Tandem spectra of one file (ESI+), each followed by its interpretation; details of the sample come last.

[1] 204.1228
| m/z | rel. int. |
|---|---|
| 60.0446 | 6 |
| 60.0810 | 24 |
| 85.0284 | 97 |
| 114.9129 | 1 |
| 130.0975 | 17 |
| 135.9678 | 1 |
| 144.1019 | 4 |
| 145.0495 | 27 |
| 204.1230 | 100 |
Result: Ion formula C9H18NO4+; adduct and structure open. Class: Carboxylic acids and derivatives. Confidence 1.00. Observed at 2.8 min.
Peak formulas, by exact mass: 60.0446: C2H6NO+ (C7H12O3 lost); 60.0810: C3H10N+ (C6H8O4 lost); 85.0284: C4H5O2+ (C5H13NO2 lost); 145.0495: C6H9O4+ (C3H9N lost); 204.1230: C9H18NO4+ (precursor)

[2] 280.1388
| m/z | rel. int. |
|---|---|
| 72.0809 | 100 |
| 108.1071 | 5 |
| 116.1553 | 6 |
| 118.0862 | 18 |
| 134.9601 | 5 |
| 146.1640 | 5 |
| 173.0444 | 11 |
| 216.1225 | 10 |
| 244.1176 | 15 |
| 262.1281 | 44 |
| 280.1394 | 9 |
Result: C11H22NO7+; most likely C11H21NO7 as [M+H]+. No structure assigned. Confidence 0.98. Observed at 2.8 min.
Peak formulas, by exact mass: 72.0809: C4H10N+; 118.0862: C5H12NO2+ (C6H10O5 lost); 216.1225: C10H18NO4+ (CH2O2 + H2O lost); 244.1176: C11H18NO5+ (2 H2O lost); 262.1281: C11H20NO6+ (H2O lost); 280.1394: C11H22NO7+ (precursor)
Candidates for C11H21NO7 [M+H]+, with the chance of each: CC(C)C(N)C(=O)OCC(O)C(O)C(O)C(O)C=O 0.25; CC(C)C(N)C(=O)OCC1OC(O)C(O)C(O)C1O 0.14; CC(C)C(N)C(=O)OC(C=O)C(O)C(O)C(O)CO 0.05; CC(C)C(N)C(=O)OC1C(O)C(O)OC(CO)C1O 0.04; CC(C)C(N)C(=O)OC1C(O)OC(CO)C(O)C1O 0.04; other 0.48

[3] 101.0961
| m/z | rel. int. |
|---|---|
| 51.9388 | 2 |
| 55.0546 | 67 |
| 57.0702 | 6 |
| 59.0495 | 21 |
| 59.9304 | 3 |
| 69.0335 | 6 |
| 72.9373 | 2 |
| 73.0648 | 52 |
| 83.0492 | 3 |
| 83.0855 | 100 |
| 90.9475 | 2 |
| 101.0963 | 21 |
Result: C6H13O+; most likely C6H12O as [M+H]+. No structure assigned. Confidence 0.79. Observed at 2.9 min.
Peak formulas, by exact mass: 55.0546: C4H7+ (C2H6O lost); 57.0702: C4H9+ (C2H4O lost); 59.0495: C3H7O+ (C3H6 lost); 73.0648: C4H9O+ (C2H4 lost); 83.0855: C6H11+ (H2O lost); 101.0963: C6H13O+ (precursor)

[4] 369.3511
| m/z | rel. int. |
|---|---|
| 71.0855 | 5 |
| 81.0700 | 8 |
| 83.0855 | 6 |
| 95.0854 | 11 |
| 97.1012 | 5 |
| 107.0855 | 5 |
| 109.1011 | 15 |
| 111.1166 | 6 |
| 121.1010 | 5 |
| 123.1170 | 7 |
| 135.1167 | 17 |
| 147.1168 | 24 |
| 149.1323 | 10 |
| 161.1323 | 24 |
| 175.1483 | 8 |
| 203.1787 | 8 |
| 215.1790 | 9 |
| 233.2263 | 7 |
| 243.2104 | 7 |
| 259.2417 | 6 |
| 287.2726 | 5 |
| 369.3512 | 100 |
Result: Ion formula C27H45+; adduct and structure open. Confidence 1.00. Observed at 2.9 min.
Peak formulas, by exact mass: 71.0855: C5H11+; 81.0700: C6H9+; 83.0855: C6H11+; 95.0854: C7H11+; 97.1012: C7H13+; 107.0855: C8H11+; 109.1011: C8H13+; 111.1166: C8H15+; 121.1010: C9H13+; 123.1170: C9H15+; 135.1167: C10H15+; 147.1168: C11H15+; 149.1323: C11H17+; 161.1323: C12H17+; 175.1483: C13H19+ (C14H26 lost); 203.1787: C15H23+ (C12H22 lost); 215.1790: C16H23+ (C11H22 lost); 233.2263: C17H29+ (C10H16 lost); 243.2104: C18H27+ (C9H18 lost); 259.2417: C19H31+ (C8H14 lost); 287.2726: C21H35+ (C6H10 lost); 369.3512: C27H45+ (precursor)

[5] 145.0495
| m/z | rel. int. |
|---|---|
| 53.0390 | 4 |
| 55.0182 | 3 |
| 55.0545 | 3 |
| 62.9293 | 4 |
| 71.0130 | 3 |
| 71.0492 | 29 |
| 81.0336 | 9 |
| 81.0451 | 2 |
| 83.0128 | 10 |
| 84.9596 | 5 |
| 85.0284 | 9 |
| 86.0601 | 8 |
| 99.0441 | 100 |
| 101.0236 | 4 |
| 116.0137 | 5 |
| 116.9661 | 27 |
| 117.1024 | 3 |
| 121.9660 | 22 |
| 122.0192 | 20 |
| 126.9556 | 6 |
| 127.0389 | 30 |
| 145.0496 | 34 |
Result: Ion formula C6H9O4+; adduct and structure open. Confidence 1.00. Observed at 2.9 min.
Peak formulas, by exact mass: 71.0492: C4H7O+ (C2H2O3 lost); 81.0336: C5H5O+ (CH2O2 + H2O lost); 83.0128: C4H3O2+ (C2H6O2 lost); 85.0284: C4H5O2+ (C2H4O2 lost); 99.0441: C5H7O2+ (CH2O2 lost); 101.0236: C4H5O3+ (C2H4O lost); 127.0389: C6H7O3+ (H2O lost); 145.0496: C6H9O4+ (precursor)

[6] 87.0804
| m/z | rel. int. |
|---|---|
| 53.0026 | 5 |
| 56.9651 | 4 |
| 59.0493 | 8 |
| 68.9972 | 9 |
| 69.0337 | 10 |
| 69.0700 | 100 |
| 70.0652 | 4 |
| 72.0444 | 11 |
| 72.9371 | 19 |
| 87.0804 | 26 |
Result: C5H11O+; most likely C5H10O as [M+H]+. No structure assigned. Class: Organooxygen compounds. Confidence 0.99. Observed at 2.9 min.
Peak formulas, by exact mass: 59.0493: C3H7O+ (C2H4 lost); 69.0700: C5H9+ (H2O lost); 87.0804: C5H11O+ (precursor)
Candidates for C5H10O [M+H]+, with the chance of each: Cyclopentanol, OC1CCCC1 0.19; 2-methyl-3-buten-2-ol, C=CC(C)(C)O 0.05; other 0.76

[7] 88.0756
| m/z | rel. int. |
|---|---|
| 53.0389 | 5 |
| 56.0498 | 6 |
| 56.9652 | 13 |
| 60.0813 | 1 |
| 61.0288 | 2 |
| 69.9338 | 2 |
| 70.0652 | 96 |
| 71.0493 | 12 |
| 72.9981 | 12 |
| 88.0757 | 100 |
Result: C4H10NO+; most likely C4H9NO as [M+H]+. No structure assigned. Confidence 0.96. Observed at 2.9 min.
Peak formulas, by exact mass: 53.0389: C4H5+ (H2O + NH3 lost); 56.0498: C3H6N+ (CH4O lost); 70.0652: C4H8N+ (H2O lost); 71.0493: C4H7O+ (NH3 lost); 88.0757: C4H10NO+ (precursor)
Candidates for C4H9NO [M+H]+, with the chance of each: 3-iminobutan-2-ol, CC(=N)C(C)O 0.10; 4-iminobutan-2-ol, CC(O)CC=N 0.08; 4-iminobutan-1-ol, N=CCCCO 0.05; other 0.77

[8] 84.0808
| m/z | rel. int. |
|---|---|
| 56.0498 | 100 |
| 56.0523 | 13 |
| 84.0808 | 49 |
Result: Ion formula C5H10N+; adduct and structure open. Confidence 1.00. Observed at 2.9 min.
Peak formulas, by exact mass: 56.0498: C3H6N+ (C2H4 lost); 84.0808: C5H10N+ (precursor)
Candidates for C5H9N [M+H]+, with the chance of each: Pentanenitrile, CCCCC#N 0.14; 2-Methylbutyronitrile, CCC(C)C#N 0.05; other 0.81

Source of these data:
Sample origin: Homo sapiens
Preparation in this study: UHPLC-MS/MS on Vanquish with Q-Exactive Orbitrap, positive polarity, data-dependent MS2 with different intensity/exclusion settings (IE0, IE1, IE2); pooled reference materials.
Material: serum (reference material SRM 971)
Method: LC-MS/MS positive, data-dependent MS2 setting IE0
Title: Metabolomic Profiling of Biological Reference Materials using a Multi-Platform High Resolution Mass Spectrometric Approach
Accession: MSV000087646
